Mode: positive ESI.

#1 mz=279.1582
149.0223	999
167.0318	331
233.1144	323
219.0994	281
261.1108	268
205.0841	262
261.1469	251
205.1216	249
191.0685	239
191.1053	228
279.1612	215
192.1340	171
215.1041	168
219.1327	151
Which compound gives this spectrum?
Ion C16H23O4+, likely [M+H]+ of C16H22O4; structure open. Class: Benzene and substituted derivatives. RT = 0.2 min.
Fragment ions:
261.1469 C16H21O3+
219.0994 C13H15O3+
205.1216 C13H17O2+
205.0841 C12H13O3+
191.1053 C12H15O2+
191.0685 C11H11O3+
149.0223 C8H5O3+
Ranked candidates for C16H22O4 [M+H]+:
Dibutyl phthalate, CCCCOC(=O)c1ccccc1C(=O)OCCCC, p=0.10
MEHP, CCCCC(CC)COC(=O)c1ccccc1C(=O)O, p=0.04
Diisobutyl phthalate, CC(C)COC(=O)c1ccccc1C(=O)OCC(C)C, p=0.04
none of these, p=0.82

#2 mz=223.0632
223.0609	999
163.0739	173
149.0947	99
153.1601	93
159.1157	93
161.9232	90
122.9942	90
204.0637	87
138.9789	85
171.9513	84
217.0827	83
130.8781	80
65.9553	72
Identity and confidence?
No annotation. RT = 0.3 min

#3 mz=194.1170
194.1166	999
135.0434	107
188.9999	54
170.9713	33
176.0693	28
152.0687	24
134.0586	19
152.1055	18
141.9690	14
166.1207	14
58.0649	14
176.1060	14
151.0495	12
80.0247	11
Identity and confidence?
Ion C11H16NO2+, likely [M+H]+ of C11H15NO2; structure open. RT = 0.6 min.
Fragment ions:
194.1166 precursor
176.1060 C11H14NO+
166.1207 C10H16NO+
152.1055 C9H14NO+
135.0434 C8H7O2+
134.0586 C8H8NO+
80.0247 C5H4O+•
58.0649 C3H8N+

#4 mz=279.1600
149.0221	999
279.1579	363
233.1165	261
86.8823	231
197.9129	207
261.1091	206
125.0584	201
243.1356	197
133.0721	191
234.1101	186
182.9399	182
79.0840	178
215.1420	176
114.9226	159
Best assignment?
Not annotated. RT = 1.5 min

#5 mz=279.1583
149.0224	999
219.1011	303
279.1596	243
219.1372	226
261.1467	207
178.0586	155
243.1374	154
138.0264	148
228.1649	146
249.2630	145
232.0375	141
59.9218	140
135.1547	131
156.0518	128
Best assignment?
Ion formula C16H23O4+; adduct and structure open. Class: Benzene and substituted derivatives. RT = 1.5 min.
Fragment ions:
279.1596 precursor
261.1467 C16H21O3+
243.1374 C16H19O2+
219.1372 C14H19O2+
219.1011 C13H15O3+
149.0224 C8H5O3+

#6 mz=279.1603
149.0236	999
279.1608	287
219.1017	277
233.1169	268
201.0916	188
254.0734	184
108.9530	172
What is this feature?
No annotation. RT = 2.7 min

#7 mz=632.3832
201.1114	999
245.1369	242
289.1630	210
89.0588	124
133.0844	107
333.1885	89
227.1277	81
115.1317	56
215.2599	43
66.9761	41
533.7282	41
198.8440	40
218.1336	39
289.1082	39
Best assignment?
Ion C28H58NO14+, likely [M+NH4]+ of C28H54O14; structure open. RT = 5.6 min.
Fragment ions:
333.1885 C16H29O7+
289.1630 C14H25O6+
245.1369 C12H21O5+
201.1114 C10H17O4+
133.0844 C6H13O3+
89.0588 C4H9O2+
Ranked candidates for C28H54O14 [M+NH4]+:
O=C(O)CCCCCCC(=O)OCCOCCOCCOCCOCCOCCOCCOCCOCCOCCO (in silico), p=0.17
C=C(C)C(=O)OCCOCCOCCOCCOCCOCCOCCOCCOCCOCCOCCOCCO, p=0.08
none of these, p=0.75

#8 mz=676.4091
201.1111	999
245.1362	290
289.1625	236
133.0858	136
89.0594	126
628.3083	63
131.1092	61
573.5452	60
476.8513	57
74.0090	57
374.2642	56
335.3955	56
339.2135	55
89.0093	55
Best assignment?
Ion C30H62NO15+, likely [M+NH4]+ of C30H58O15; structure open. RT = 5.7 min.
Fragment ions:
339.2135 C19H31O5+
289.1625 C14H25O6+
245.1362 C12H21O5+
201.1111 C10H17O4+
133.0858 C6H13O3+
89.0594 C4H9O2+
Ranked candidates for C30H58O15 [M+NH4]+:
O=C(O)CCCCCCC(=O)OCCOCCOCCOCCOCCOCCOCCOCCOCCOCCOCCO (in silico), p=0.21
none of these, p=0.79

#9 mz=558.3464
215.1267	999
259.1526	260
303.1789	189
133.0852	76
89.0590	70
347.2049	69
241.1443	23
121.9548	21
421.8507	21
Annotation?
Ion C25H52NO12+, likely [M+NH4]+ of C25H48O12; structure open. RT = 5.9 min.
Fragment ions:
303.1789 C15H27O6+
259.1526 C13H23O5+
215.1267 C11H19O4+
133.0852 C6H13O3+
89.0590 C4H9O2+
Ranked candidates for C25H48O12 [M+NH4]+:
O=C(O)CCCCCCCC(=O)OCCOCCOCCOCCOCCOCCOCCOCCO (in silico), p=0.13
O=C(CCCCCCCC(=O)OCCOCCOCCOCCO)OCCOCCOCCOCCO (in silico), p=0.09
none of these, p=0.78

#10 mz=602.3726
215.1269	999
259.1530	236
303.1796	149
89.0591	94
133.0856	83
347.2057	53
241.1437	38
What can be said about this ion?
Ion C27H56NO13+, likely [M+NH4]+ of C27H52O13; structure open. RT = 6.0 min.
Fragment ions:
303.1796 C15H27O6+
259.1530 C13H23O5+
215.1269 C11H19O4+
133.0856 C6H13O3+
89.0591 C4H9O2+
Ranked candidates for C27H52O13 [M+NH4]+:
O=C(O)CCCCCCCC(=O)OCCOCCOCCOCCOCCOCCOCCOCCOCCO (in silico), p=0.15
O=C(CCCCCCCC(=O)OCCOCCOCCOCCOCCO)OCCOCCOCCOCCO (in silico), p=0.07
none of these, p=0.78

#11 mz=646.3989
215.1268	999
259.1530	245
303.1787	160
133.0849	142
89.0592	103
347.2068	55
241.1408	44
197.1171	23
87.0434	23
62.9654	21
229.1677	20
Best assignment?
Ion C29H60NO14+, likely [M+NH4]+ of C29H56O14; structure open. RT = 6.0 min.
Fragment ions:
303.1787 C15H27O6+
259.1530 C13H23O5+
215.1268 C11H19O4+
133.0849 C6H13O3+
89.0592 C4H9O2+
Ranked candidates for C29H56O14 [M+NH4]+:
O=C(O)CCCCCCCC(=O)OCCOCCOCCOCCOCCOCCOCCOCCOCCOCCO (in silico), p=0.16
none of these, p=0.84

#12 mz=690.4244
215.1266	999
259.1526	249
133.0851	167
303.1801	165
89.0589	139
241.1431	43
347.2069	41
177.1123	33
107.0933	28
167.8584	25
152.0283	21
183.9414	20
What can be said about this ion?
Ion C31H64NO15+, likely [M+NH4]+ of C31H60O15; structure open. RT = 6.1 min.
Fragment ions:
303.1801 C18H25NO3+•
259.1526 C13H23O5+
215.1266 C11H19O4+
133.0851 C6H13O3+
89.0589 C4H9O2+
Ranked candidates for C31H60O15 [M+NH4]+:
O=C(O)CCCCCCCC(=O)OCCOCCOCCOCCOCCOCCOCCOCCOCCOCCOCCO (in silico), p=0.20
none of these, p=0.80

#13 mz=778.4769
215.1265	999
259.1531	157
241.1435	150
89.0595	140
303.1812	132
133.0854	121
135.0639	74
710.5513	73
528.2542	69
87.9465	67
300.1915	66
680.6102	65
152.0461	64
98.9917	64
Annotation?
Ion C35H72NO17+, likely [M+NH4]+ of C35H68O17; structure open. RT = 6.2 min.
Fragment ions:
303.1812 C18H25NO3+•
259.1531 C13H23O5+
215.1265 C11H19O4+
135.0639 C5H11O4+
133.0854 C6H13O3+
89.0595 C4H9O2+
Ranked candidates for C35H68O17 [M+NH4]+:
O=C(O)CCCCCCCC(=O)OCCOCCOCCOCCOCCOCCOCCOCCOCCOCCOCCOCCOCCO (in silico), p=0.22
none of these, p=0.78

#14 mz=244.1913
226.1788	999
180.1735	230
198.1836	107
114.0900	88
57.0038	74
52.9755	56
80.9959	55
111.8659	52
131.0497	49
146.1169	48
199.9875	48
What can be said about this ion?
Ion C13H26NO3+, likely [M+H]+ of C13H25NO3; structure open. RT = 6.5 min.
Fragment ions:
226.1788 C13H24NO2+
198.1836 C12H24NO+
180.1735 C12H22N+
146.1169 C7H16NO2+
114.0900 C6H12NO+
80.9959 C4HO2+

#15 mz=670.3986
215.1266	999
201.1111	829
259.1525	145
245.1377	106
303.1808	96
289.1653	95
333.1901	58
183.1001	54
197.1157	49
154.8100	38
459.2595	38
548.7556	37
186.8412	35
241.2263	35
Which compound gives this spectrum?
Ion C31H60NO14+, likely [M+NH4]+ of C31H56O14; structure open. Class: Carboxylic acids and derivatives. RT = 7.5 min.
Fragment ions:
333.1901 C16H29O7+
259.1525 C13H23O5+
245.1377 C12H21O5+
215.1266 C11H19O4+
201.1111 C10H17O4+
197.1157 C11H17O3+
183.1001 C10H15O3+
Ranked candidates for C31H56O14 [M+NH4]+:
O=C(O)CCCCCCCC(=O)OCCOCCOCCOCCOCCOCCOCCOC(=O)CCCCCCC(=O)O (in silico), p=0.19
none of these, p=0.81

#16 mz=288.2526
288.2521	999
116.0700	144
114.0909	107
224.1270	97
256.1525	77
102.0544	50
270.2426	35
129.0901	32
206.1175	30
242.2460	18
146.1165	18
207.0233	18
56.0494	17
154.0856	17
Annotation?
Ion formula C16H34NO3+; adduct and structure open. RT = 7.7 min.
Fragment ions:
288.2521 precursor
242.2460 C15H32NO+
146.1165 C7H16NO2+
129.0901 C7H13O2+
116.0700 C5H10NO2+
114.0909 C6H12NO+
102.0544 C4H8NO2+
56.0494 C3H6N+

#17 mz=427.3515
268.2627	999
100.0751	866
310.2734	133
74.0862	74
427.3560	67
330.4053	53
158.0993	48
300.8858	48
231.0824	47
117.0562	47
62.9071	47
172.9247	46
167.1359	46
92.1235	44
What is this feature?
Ion formula C24H47N2O4+; adduct and structure open. RT = 9.1 min.
Fragment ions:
310.2734 C19H36NO2+
268.2627 C17H34NO+
100.0751 C5H10NO+

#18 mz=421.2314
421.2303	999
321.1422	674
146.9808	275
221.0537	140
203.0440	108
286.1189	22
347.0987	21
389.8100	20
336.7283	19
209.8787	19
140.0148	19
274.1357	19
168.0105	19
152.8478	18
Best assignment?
Ion C18H39NaO7P+, likely [M+Na]+ of C18H39O7P; structure open. Class: Organic phosphoric acids and derivatives. RT = 9.6 min.
Fragment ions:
421.2303 precursor
321.1422 C12H27NaO6P+
221.0537 C6H15NaO5P+
203.0440 C6H13NaO4P+
146.9808 C2H5NaO4P+
Ranked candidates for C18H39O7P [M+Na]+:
Tri(butoxyethyl)phosphate, CCCCOCCOP(=O)(OCCOCCCC)OCCOCCCC, p=0.17
none of these, p=0.83

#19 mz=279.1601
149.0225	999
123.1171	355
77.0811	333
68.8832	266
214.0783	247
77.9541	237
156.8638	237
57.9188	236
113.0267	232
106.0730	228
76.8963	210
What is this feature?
No confident match or formula. RT = 9.7 min

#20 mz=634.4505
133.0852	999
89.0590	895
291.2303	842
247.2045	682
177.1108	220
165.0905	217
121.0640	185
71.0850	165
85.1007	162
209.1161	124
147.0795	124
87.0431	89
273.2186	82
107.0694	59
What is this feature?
Ion formula C33H64NO10+; adduct and structure open. RT = 9.9 min.
Fragment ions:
291.2303 C19H31O2+
273.2186 C19H29O+
247.2045 C17H27O+
209.1161 C12H17O3+
177.1108 C8H17O4+
165.0905 C10H13O2+
147.0795 C10H11O+
133.0852 C6H13O3+
121.0640 C8H9O+
107.0694 C4H11O3+
89.0590 C4H9O2+
87.0431 C4H7O2+
85.1007 C6H13+
71.0850 C5H11+

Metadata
MS platform: Q Exactive
Run type: blank
Data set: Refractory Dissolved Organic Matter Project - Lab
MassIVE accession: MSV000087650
